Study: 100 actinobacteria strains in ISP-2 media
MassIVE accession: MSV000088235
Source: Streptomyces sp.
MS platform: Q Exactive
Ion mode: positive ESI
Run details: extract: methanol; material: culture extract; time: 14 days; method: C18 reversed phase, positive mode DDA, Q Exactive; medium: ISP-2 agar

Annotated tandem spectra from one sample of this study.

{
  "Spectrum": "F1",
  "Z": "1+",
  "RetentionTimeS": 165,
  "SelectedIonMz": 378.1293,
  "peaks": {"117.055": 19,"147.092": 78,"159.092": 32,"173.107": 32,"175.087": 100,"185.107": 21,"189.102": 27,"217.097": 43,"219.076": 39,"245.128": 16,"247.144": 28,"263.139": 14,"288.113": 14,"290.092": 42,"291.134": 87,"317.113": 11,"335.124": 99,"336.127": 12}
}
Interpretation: Ion formula C17H20N3O7+; adduct and structure open. Another ion of the same compound would help confirm this.
Assigned peaks: m/z 117.055 C5H9O3+; m/z 147.092 C9H11N2+; m/z 159.092 C10H11N2+; m/z 173.107 C11H13N2+; m/z 175.087 C10H11N2O+; m/z 185.107 C12H13N2+; m/z 189.102 C11H13N2O+; m/z 217.097 C12H13N2O2+; m/z 219.076 C11H11N2O3+; m/z 245.128 C14H17N2O2+; m/z 247.144 C14H19N2O2+; m/z 263.139 C14H19N2O3+; m/z 291.134 C15H19N2O4+ loss of C2HNO3; m/z 317.113 C16H17N2O5+ loss of CH3NO2; m/z 335.124 C16H19N2O6+ loss of HNCO

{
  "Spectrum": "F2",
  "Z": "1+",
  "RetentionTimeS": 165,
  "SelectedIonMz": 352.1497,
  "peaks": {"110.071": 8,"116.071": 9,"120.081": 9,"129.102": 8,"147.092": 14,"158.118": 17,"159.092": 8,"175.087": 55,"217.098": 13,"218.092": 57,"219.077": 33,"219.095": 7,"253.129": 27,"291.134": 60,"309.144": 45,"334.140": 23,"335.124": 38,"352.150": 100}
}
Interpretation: Ion formula C16H22N3O6+; adduct and structure open.
Assigned peaks: m/z 110.071 C5H8N3+; m/z 116.071 C5H10NO2+; m/z 120.081 C8H10N+; m/z 147.092 C9H11N2+; m/z 158.118 C8H16NO2+; m/z 159.092 C10H11N2+; m/z 175.087 C10H11N2O+; m/z 217.098 C12H13N2O2+; m/z 218.092 C11H12N3O2+; m/z 219.077 C11H11N2O3+; m/z 291.134 C15H19N2O4+ loss of CH3NO2; m/z 309.144 C15H21N2O5+ loss of HNCO; m/z 334.140 C16H20N3O5+ loss of H2O; m/z 335.124 C16H19N2O6+ loss of NH3; m/z 352.150 precursor

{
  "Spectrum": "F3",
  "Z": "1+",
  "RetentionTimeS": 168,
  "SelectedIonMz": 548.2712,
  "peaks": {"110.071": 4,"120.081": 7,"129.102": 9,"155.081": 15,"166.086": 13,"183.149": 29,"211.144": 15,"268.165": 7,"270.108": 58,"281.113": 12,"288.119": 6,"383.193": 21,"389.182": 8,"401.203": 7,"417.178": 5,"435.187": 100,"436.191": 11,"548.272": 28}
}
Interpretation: C26H38N5O8+; most likely C26H37N5O8 as [M+H]+. No structure assigned. Likely class: Polypeptides.
Assigned peaks: m/z 110.071 C5H8N3+; m/z 120.081 C8H10N+; m/z 155.081 C7H11N2O2+; m/z 166.086 C9H12NO2+; m/z 183.149 C10H19N2O+; m/z 211.144 C11H19N2O2+; m/z 268.165 C13H22N3O3+; m/z 270.108 C11H16N3O5+; m/z 281.113 C13H17N2O5+; m/z 288.119 C11H18N3O6+; m/z 383.193 C17H27N4O6+; m/z 389.182 C19H25N4O5+; m/z 401.203 C17H29N4O7+; m/z 417.178 C20H25N4O6+; m/z 435.187 C20H27N4O7+; m/z 548.272 precursor

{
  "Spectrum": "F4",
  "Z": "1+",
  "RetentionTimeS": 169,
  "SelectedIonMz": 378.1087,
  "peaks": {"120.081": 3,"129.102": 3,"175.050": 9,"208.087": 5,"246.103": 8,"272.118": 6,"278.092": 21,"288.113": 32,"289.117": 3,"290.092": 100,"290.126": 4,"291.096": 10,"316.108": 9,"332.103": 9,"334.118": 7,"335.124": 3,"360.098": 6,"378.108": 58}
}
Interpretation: C20H16N3O5+; most likely C20H15N3O5 as [M+H]+. No structure assigned.
Assigned peaks: m/z 175.050 C9H7N2O2+; m/z 208.087 C13H10N3+; m/z 246.103 C16H12N3+; m/z 272.118 C18H14N3+; m/z 278.092 C16H12N3O2+; m/z 288.113 C18H14N3O+ loss of C2H2O4; m/z 290.092 C17H12N3O2+ loss of C3H4O3; m/z 316.108 C19H14N3O2+ loss of CH2O3; m/z 332.103 C19H14N3O3+ loss of CH2O2; m/z 334.118 C19H16N3O3+ loss of CO2; m/z 360.098 C20H14N3O4+ loss of H2O; m/z 378.108 precursor

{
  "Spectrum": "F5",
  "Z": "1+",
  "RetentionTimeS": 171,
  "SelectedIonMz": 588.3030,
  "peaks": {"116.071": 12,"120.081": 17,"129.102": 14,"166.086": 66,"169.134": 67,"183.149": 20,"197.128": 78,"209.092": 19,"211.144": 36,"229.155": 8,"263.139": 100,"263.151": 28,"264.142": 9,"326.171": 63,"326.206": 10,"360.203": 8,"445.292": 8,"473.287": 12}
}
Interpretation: C29H42N5O8+; most likely C29H41N5O8 as [M+H]+. No structure assigned. Likely class: Polypeptides.
Assigned peaks: m/z 116.071 C5H10NO2+; m/z 120.081 C8H10N+; m/z 166.086 C9H12NO2+; m/z 169.134 C9H17N2O+; m/z 183.149 C10H19N2O+; m/z 197.128 C10H17N2O2+; m/z 209.092 C10H13N2O3+; m/z 211.144 C11H19N2O2+; m/z 229.155 C11H21N2O3+; m/z 263.139 C14H19N2O3+; m/z 263.151 C13H19N4O2+; m/z 326.171 C15H24N3O5+; m/z 326.206 C16H28N3O4+
Possible structures for C29H41N5O8 [M+H]+ (probability): CC(C)C(NC(=O)C1CCCN1)C(=O)NC(CCC(=O)O)C(=O)N1CCCC1C(=O)NC(Cc1ccccc1)C(=O)O 0.49; other 0.51

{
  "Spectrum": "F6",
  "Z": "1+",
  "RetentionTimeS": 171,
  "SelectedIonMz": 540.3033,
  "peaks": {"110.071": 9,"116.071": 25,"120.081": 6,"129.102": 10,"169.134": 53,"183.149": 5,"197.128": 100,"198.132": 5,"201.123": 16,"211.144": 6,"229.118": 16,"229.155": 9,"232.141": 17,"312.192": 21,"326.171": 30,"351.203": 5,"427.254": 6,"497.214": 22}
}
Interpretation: C25H42N5O8+; most likely C25H41N5O8 as [M+H]+. No structure assigned. Likely class: Polypeptides.
Assigned peaks: m/z 110.071 C5H8N3+; m/z 116.071 C5H10NO2+; m/z 120.081 C8H10N+; m/z 169.134 C9H17N2O+; m/z 183.149 C10H19N2O+; m/z 197.128 C10H17N2O2+; m/z 201.123 C9H17N2O3+; m/z 211.144 C11H19N2O2+; m/z 229.118 C10H17N2O4+; m/z 229.155 C11H21N2O3+; m/z 232.141 C8H18N5O3+; m/z 312.192 C15H26N3O4+; m/z 326.171 C15H24N3O5+; m/z 427.254 C20H35N4O6+

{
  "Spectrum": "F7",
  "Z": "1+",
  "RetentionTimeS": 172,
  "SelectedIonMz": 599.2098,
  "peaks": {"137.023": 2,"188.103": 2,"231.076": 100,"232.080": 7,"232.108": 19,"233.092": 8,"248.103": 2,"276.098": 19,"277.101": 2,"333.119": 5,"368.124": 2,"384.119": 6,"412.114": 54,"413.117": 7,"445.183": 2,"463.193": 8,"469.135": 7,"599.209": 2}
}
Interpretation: C27H31N6O10+; most likely C27H30N6O10 as [M+H]+. No structure assigned. Likely class: Carboxylic acids and derivatives.
Assigned peaks: m/z 231.076 C12H11N2O3+; m/z 232.108 C12H14N3O2+; m/z 233.092 C12H13N2O3+; m/z 276.098 C13H14N3O4+; m/z 384.119 C19H18N3O6+; m/z 412.114 C20H18N3O7+; m/z 463.193 C20H27N6O7+; m/z 469.135 C22H21N4O8+; m/z 599.209 precursor
Possible structures for C27H30N6O10 [M+H]+ (probability): O=C(CNC(=O)C(CCCNC(=O)c1cccc(O)c1O)NC(=O)c1c(O)ccc2ocnc12)NC1CCCN(O)C1=O 0.18; other 0.82

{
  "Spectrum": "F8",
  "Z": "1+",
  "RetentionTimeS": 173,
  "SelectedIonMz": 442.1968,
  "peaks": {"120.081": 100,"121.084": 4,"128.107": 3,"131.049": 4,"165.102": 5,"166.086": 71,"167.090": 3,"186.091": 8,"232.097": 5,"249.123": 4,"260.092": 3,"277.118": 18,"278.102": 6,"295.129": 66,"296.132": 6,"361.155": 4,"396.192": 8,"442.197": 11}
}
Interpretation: C23H28N3O6+; most likely C23H27N3O6 as [M+H]+. No structure assigned. Likely class: Carboxylic acids and derivatives.
Assigned peaks: m/z 120.081 C8H10N+; m/z 165.102 C9H13N2O+; m/z 166.086 C9H12NO2+; m/z 186.091 C12H12NO+; m/z 232.097 C13H14NO3+; m/z 277.118 C14H17N2O4+; m/z 278.102 C14H16NO5+; m/z 295.129 C14H19N2O5+; m/z 396.192 C22H26N3O4+ loss of CH2O2; m/z 442.197 precursor
Possible structures for C23H27N3O6 [M+H]+ (probability): NC(Cc1ccccc1)C(=O)NC(CCC(=O)NC(Cc1ccccc1)C(=O)O)C(=O)O (in silico) 0.16; Phe-Glu-Phe, NC(Cc1ccccc1)C(=O)NC(CCC(=O)O)C(=O)NC(Cc1ccccc1)C(=O)O 0.07; other 0.77

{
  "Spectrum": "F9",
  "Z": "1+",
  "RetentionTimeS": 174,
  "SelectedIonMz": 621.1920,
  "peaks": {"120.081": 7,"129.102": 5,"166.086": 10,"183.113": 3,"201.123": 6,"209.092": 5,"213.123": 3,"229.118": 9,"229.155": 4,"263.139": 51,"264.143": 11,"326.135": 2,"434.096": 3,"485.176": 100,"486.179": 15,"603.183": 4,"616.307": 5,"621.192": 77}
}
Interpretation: C27H30N6NaO10+; most likely C27H30N6O10 as [M+Na]+. No structure assigned. Likely class: Carboxylic acids and derivatives. Another ion of the same compound would help confirm this.
Assigned peaks: m/z 120.081 C8H10N+; m/z 166.086 C9H12NO2+; m/z 201.123 C9H17N2O3+; m/z 209.092 C10H13N2O3+; m/z 229.155 C11H21N2O3+; m/z 263.139 C14H19N2O3+; m/z 621.192 precursor

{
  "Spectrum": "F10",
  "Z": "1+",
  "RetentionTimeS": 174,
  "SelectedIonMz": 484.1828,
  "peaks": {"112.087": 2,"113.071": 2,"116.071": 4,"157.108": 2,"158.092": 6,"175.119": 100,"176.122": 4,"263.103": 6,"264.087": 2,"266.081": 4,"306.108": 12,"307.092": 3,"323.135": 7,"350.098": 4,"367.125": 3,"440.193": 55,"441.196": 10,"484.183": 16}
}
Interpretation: Unassigned.

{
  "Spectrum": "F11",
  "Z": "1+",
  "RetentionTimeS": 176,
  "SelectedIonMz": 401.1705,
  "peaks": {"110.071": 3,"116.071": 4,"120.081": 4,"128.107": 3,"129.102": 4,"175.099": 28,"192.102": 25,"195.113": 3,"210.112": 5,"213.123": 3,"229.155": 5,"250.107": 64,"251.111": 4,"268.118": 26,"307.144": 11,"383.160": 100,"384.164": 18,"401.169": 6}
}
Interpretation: Ion formula C21H25N2O6+; adduct and structure open.
Assigned peaks: m/z 116.071 C5H10NO2+; m/z 175.099 C11H13NO+•; m/z 192.102 C11H14NO2+; m/z 210.112 C11H16NO3+; m/z 250.107 C13H16NO4+; m/z 268.118 C13H18NO5+; m/z 307.144 C19H19N2O2+ loss of C2H6O4; m/z 383.160 C21H23N2O5+ loss of H2O; m/z 401.169 precursor

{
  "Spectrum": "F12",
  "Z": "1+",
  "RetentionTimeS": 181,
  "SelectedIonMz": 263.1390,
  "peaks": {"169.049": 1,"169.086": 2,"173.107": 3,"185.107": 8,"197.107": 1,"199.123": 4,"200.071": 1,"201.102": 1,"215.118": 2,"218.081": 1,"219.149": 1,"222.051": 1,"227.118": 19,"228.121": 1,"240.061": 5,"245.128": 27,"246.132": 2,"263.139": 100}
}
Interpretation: Ion formula C14H19N2O3+; adduct and structure open. May be an in-source fragment.
Assigned peaks: m/z 169.086 C9H13O3+ loss of C5H6N2; m/z 173.107 C11H13N2+ loss of C3H6O3; m/z 185.107 C12H13N2+ loss of C2H6O3; m/z 197.107 C13H13N2+ loss of CH6O3; m/z 199.123 C13H15N2+ loss of CH2O2 + H2O; m/z 201.102 C12H13N2O+ loss of C2H6O2; m/z 215.118 C13H15N2O+ loss of CH4O2; m/z 218.081 C12H12NO3+ loss of C2H7N; m/z 227.118 C14H15N2O+ loss of 2 H2O; m/z 245.128 C14H17N2O2+ loss of H2O; m/z 263.139 precursor

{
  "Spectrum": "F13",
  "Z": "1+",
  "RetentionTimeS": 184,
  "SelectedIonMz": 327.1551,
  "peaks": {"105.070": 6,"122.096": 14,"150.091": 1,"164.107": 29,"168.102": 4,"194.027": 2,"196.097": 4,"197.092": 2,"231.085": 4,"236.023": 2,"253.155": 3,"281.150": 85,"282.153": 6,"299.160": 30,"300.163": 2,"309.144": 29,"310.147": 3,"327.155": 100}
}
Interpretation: Ion formula C15H23N2O6+; adduct and structure open.
Assigned peaks: m/z 105.070 C8H9+; m/z 122.096 C8H12N+; m/z 164.107 C10H14NO+; m/z 168.102 C9H14NO2+; m/z 196.097 C10H14NO3+; m/z 281.150 C14H21N2O4+ loss of CH2O2; m/z 299.160 C14H23N2O5+ loss of CO; m/z 309.144 C15H21N2O5+ loss of H2O; m/z 327.155 precursor

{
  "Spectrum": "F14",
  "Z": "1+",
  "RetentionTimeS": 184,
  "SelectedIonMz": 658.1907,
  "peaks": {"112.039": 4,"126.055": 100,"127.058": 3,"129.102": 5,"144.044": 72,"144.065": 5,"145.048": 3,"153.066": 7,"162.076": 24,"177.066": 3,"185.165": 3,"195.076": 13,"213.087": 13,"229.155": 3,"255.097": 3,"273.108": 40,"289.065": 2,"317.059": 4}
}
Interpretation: No annotation.

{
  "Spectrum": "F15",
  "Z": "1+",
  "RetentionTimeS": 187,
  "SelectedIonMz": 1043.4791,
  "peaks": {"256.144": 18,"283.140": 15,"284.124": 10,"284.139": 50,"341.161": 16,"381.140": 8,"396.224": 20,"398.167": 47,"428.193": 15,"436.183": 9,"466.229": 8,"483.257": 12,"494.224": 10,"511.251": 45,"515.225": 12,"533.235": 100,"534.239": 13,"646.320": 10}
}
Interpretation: Unknown.

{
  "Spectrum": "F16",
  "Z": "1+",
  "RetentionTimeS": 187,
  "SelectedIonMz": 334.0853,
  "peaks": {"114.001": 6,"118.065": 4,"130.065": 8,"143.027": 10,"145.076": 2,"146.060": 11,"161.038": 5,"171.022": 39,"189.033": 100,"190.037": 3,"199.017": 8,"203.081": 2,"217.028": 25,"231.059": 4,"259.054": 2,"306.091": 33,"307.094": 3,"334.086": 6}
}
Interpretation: C15H16N3O4S+; most likely C15H15N3O4S as [M+H]+. No structure assigned. Likely class: Carboxylic acids and derivatives.
Assigned peaks: m/z 114.001 C4H4NOS+; m/z 118.065 C8H8N+; m/z 130.065 C9H8N+; m/z 143.027 C5H7N2OS+; m/z 146.060 C9H8NO+; m/z 199.017 C7H7N2O3S+; m/z 217.028 C7H9N2O4S+; m/z 231.059 C12H11N2OS+; m/z 306.091 C14H16N3O3S+ loss of CO; m/z 334.086 precursor
Possible structures for C15H15N3O4S [M+H]+ (probability): O=C(O)CNC(=O)C1CSC(c2c[nH]c3ccccc23)C(=O)N1 (in silico) 0.15; O=CN1C(C(=O)NCC(=O)O)CSC1c1c[nH]c2ccccc12 (in silico) 0.03; other 0.82

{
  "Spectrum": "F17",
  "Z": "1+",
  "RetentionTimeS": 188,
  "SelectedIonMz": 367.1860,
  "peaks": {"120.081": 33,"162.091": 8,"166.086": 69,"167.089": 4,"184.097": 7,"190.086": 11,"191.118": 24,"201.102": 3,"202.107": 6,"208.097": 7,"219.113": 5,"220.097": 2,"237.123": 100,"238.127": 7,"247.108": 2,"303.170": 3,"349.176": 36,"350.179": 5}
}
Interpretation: Ion formula C18H27N2O6+; adduct and structure open. Likely class: Peptidomimetics.
Assigned peaks: m/z 120.081 C8H10N+; m/z 162.091 C10H12NO+; m/z 166.086 C9H12NO2+; m/z 184.097 C9H14NO3+; m/z 190.086 C11H12NO2+; m/z 191.118 C11H15N2O+; m/z 202.107 C9H16NO4+; m/z 208.097 C11H14NO3+; m/z 219.113 C12H15N2O2+; m/z 237.123 C12H17N2O3+; m/z 349.176 C18H25N2O5+ loss of H2O

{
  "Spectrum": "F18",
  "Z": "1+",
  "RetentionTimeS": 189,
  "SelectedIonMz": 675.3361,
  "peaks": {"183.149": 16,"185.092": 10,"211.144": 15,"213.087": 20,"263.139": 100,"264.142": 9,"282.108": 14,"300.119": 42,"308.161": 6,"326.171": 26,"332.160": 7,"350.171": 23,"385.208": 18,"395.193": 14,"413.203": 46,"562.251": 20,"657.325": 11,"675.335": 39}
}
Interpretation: C32H47N6O10+; most likely C32H46N6O10 as [M+H]+. No structure assigned. Likely class: Peptidomimetics.
Assigned peaks: m/z 183.149 C10H19N2O+; m/z 185.092 C8H13N2O3+; m/z 211.144 C11H19N2O2+; m/z 213.087 C9H13N2O4+; m/z 263.139 C14H19N2O3+; m/z 282.108 C12H16N3O5+; m/z 300.119 C12H18N3O6+; m/z 308.161 C15H22N3O4+; m/z 326.171 C15H24N3O5+; m/z 332.160 C17H22N3O4+; m/z 350.171 C17H24N3O5+; m/z 413.203 C18H29N4O7+; m/z 562.251 C26H36N5O9+; m/z 657.325 C32H45N6O9+ loss of H2O; m/z 675.335 precursor

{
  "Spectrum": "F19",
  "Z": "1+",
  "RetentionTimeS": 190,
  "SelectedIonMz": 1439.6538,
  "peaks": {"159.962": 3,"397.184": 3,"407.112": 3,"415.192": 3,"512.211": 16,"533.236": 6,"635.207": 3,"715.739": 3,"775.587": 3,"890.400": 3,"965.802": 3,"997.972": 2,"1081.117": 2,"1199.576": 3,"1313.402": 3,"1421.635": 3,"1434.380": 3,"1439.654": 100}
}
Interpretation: Unassigned.

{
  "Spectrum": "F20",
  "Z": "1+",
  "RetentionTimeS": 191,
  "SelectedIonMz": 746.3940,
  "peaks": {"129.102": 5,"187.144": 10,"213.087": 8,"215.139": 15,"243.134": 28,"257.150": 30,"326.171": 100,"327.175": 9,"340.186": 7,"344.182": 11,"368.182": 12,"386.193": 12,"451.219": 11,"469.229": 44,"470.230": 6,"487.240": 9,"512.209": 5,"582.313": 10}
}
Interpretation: Unknown.

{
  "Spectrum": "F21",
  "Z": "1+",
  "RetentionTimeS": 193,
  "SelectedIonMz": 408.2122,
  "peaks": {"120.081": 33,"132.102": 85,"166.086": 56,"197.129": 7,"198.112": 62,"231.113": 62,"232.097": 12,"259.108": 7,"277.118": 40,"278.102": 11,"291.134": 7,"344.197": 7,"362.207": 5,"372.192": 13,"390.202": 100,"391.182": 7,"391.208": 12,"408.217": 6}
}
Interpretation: C20H30N3O6+; most likely C20H29N3O6 as [M+H]+. No structure assigned. Likely class: Carboxylic acids and derivatives.
Assigned peaks: m/z 120.081 C8H10N+; m/z 132.102 C6H14NO2+; m/z 166.086 C9H12NO2+; m/z 197.129 C10H17N2O2+; m/z 198.112 C10H16NO3+; m/z 231.113 C13H15N2O2+; m/z 232.097 C13H14NO3+; m/z 259.108 C14H15N2O3+; m/z 277.118 C14H17N2O4+; m/z 278.102 C14H16NO5+; m/z 291.134 C15H19N2O4+; m/z 344.197 C19H26N3O3+ loss of CH2O2 + H2O; m/z 362.207 C19H28N3O4+ loss of CH2O2; m/z 372.192 C20H26N3O4+ loss of 2 H2O; m/z 390.202 C20H28N3O5+ loss of H2O; m/z 408.217 precursor
Possible structures for C20H29N3O6 [M+H]+ (probability): CC(C)CC(NC(=O)CCC(N)C(=O)NC(Cc1ccccc1)C(=O)O)C(=O)O (in silico) 0.09; CCC(C)C(NC(=O)CCC(N)C(=O)O)C(=O)NC(Cc1ccccc1)C(=O)O 0.06; other 0.85

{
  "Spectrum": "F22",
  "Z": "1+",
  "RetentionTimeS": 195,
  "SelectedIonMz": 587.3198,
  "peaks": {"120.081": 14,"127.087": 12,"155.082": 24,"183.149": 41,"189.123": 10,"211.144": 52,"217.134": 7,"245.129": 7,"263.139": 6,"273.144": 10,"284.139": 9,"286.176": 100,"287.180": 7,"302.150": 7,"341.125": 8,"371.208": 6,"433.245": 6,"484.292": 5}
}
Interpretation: C29H43N6O7+; most likely C29H42N6O7 as [M+H]+. No structure assigned.
Assigned peaks: m/z 120.081 C8H10N+; m/z 127.087 C6H11N2O+; m/z 155.082 C7H11N2O2+; m/z 183.149 C10H19N2O+; m/z 189.123 C8H17N2O3+; m/z 211.144 C11H19N2O2+; m/z 217.134 C13H17N2O+; m/z 245.129 C14H17N2O2+; m/z 263.139 C14H19N2O3+; m/z 273.144 C12H21N2O5+; m/z 284.139 C16H18N3O2+; m/z 286.176 C13H24N3O4+; m/z 302.150 C16H20N3O3+; m/z 341.125 C17H17N4O4+; m/z 433.245 C22H33N4O5+; m/z 484.292 C26H38N5O4+
Possible structures for C29H42N6O7 [M+H]+ (probability): CC(C)CC(NC(=O)C1CCCN1C(=O)C(Cc1ccccc1)NC(=O)C1CCCN1C(=O)CN)C(=O)NCC(=O)O (in silico) 0.13; CCC(C)C(NC(=O)C1CCCN1C(=O)C(Cc1ccccc1)NC(=O)C1CCCN1C(=O)CN)C(=O)NCC(=O)O (in silico) 0.06; other 0.81

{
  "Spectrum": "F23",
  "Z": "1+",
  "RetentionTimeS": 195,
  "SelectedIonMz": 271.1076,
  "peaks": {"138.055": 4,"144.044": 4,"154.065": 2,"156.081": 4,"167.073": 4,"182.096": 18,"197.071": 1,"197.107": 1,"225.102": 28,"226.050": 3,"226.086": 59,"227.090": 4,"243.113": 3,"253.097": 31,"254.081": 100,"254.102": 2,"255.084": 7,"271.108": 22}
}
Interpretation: Ion formula C15H15N2O3+; adduct and structure open.
Assigned peaks: m/z 138.055 C7H8NO2+; m/z 144.044 C9H6NO+; m/z 182.096 C13H12N+ loss of C2H3NO3; m/z 225.102 C14H13N2O+ loss of CH2O2; m/z 226.086 C14H12NO2+ loss of CH3NO; m/z 253.097 C15H13N2O2+ loss of H2O; m/z 254.081 C15H12NO3+ loss of NH3; m/z 271.108 precursor

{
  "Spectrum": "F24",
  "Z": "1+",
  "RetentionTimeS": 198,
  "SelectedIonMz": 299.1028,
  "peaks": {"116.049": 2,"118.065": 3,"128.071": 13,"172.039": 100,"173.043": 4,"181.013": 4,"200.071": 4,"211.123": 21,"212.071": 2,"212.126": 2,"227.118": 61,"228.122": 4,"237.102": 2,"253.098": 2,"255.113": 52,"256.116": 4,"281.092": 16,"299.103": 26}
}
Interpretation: C16H15N2O4+; most likely C16H14N2O4 as [M+H]+. No structure assigned.
Assigned peaks: m/z 128.071 C6H10NO2+; m/z 172.039 C10H6NO2+; m/z 200.071 C12H10NO2+ loss of C4H5NO2; m/z 211.123 C14H15N2+ loss of C2O4; m/z 227.118 C14H15N2O+ loss of C2O3; m/z 255.113 C15H15N2O2+ loss of CO2; m/z 281.092 C16H13N2O3+ loss of H2O; m/z 299.103 precursor

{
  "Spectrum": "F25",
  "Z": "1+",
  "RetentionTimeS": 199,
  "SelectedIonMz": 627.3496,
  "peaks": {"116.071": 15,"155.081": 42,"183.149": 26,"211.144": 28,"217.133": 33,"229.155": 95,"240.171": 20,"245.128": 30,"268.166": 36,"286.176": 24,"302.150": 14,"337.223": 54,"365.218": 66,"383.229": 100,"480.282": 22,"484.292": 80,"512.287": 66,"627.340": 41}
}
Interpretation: C32H47N6O7+; most likely C32H46N6O7 as [M+H]+. No structure assigned. Likely class: Polypeptides.
Assigned peaks: m/z 116.071 C5H10NO2+; m/z 155.081 C7H11N2O2+; m/z 183.149 C10H19N2O+; m/z 211.144 C11H19N2O2+; m/z 217.133 C13H17N2O+; m/z 229.155 C11H21N2O3+; m/z 240.171 C12H22N3O2+; m/z 245.128 C14H17N2O2+; m/z 268.166 C13H22N3O3+; m/z 286.176 C13H24N3O4+; m/z 302.150 C16H20N3O3+; m/z 365.218 C18H29N4O4+; m/z 383.229 C18H31N4O5+; m/z 480.282 C23H38N5O6+; m/z 484.292 C26H38N5O4+; m/z 512.287 C27H38N5O5+
Possible structures for C32H46N6O7 [M+H]+ (probability): Isoleucine, L-prolyl-phenylalanyl-prolylglycyl-prolyl-, CCC(C)C(NC(=O)C1CCCN1C(=O)CNC(=O)C1CCCN1C(=O)C(Cc1ccccc1)NC(=O)C1CCCN1)C(=O)O 0.12; CC(C)CC(NC(=O)C1CCCN1C(=O)CNC(=O)C1CCCN1C(=O)C(N)Cc1ccccc1)C(=O)N1CCCC1C(=O)O (in silico) 0.03; other 0.85

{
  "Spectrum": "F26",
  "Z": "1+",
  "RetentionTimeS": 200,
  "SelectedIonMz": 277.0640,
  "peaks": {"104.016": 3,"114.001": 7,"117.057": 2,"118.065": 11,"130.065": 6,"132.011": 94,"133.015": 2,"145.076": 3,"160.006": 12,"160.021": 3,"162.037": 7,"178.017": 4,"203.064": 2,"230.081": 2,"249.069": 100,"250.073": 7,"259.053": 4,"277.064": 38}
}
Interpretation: C13H13N2O3S+; most likely C13H12N2O3S as [M+H]+. No structure assigned.
Assigned peaks: m/z 114.001 C4H4NOS+; m/z 118.065 C8H8N+; m/z 130.065 C9H8N+; m/z 132.011 C4H6NO2S+; m/z 160.006 C5H6NO3S+; m/z 162.037 C9H8NS+; m/z 249.069 C12H13N2O2S+ loss of CO; m/z 277.064 precursor
Possible structures for C13H12N2O3S [M+H]+ (probability): O=C(O)C1CSC(c2c[nH]c3ccccc23)C(=O)N1 (in silico) 0.09; O=C(O)C1CSC(=O)C(c2c[nH]c3ccccc23)N1 (in silico) 0.04; other 0.87

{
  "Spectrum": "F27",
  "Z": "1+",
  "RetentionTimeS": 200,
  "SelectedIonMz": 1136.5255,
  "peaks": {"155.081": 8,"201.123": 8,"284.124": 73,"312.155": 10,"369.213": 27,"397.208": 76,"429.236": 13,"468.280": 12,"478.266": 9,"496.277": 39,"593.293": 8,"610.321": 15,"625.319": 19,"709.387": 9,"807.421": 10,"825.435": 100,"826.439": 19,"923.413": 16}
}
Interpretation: Unknown.

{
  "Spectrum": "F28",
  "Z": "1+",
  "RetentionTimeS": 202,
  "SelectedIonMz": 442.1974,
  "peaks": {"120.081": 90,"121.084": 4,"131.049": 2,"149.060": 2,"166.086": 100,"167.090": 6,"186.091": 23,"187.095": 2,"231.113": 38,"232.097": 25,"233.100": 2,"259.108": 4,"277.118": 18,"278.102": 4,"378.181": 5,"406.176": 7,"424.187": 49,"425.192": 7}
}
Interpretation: C23H28N3O6+; most likely C23H27N3O6 as [M+H]+. No structure assigned.
Assigned peaks: m/z 120.081 C8H10N+; m/z 166.086 C9H12NO2+; m/z 186.091 C12H12NO+; m/z 231.113 C13H15N2O2+; m/z 232.097 C13H14NO3+; m/z 277.118 C14H17N2O4+; m/z 278.102 C14H16NO5+; m/z 378.181 C22H24N3O3+ loss of CH2O2 + H2O; m/z 406.176 C23H24N3O4+ loss of 2 H2O; m/z 424.187 C23H26N3O5+ loss of H2O
Possible structures for C23H27N3O6 [M+H]+ (probability): NC(CCC(=O)NC(Cc1ccccc1)C(=O)NC(Cc1ccccc1)C(=O)O)C(=O)O (in silico) 0.09; NC(CCC(=O)NC(Cc1ccccc1)C(=O)O)C(=O)NC(Cc1ccccc1)C(=O)O (in silico) 0.08; Glu-Phe-Phe, NC(CCC(=O)O)C(=O)NC(Cc1ccccc1)C(=O)NC(Cc1ccccc1)C(=O)O 0.04; other 0.79

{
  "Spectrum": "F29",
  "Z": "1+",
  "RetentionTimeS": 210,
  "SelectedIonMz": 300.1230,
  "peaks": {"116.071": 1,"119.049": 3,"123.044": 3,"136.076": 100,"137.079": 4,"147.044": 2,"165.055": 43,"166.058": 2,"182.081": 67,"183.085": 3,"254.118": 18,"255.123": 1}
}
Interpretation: C17H18NO4+; most likely C17H17NO4 as [M+H]+. No structure assigned. Likely class: Carboxylic acids and derivatives.
Assigned peaks: m/z 136.076 C8H10NO+; m/z 165.055 C9H9O3+; m/z 182.081 C9H12NO3+; m/z 254.118 C16H16NO2+ loss of CH2O2
Possible structures for C17H17NO4 [M+H]+ (probability): 3-(4-hydroxyphenyl)-2-[(2-phenylacetyl)amino]propanoic acid, O=C(Cc1ccccc1)NC(Cc1ccc(O)cc1)C(=O)O 0.30; other 0.70
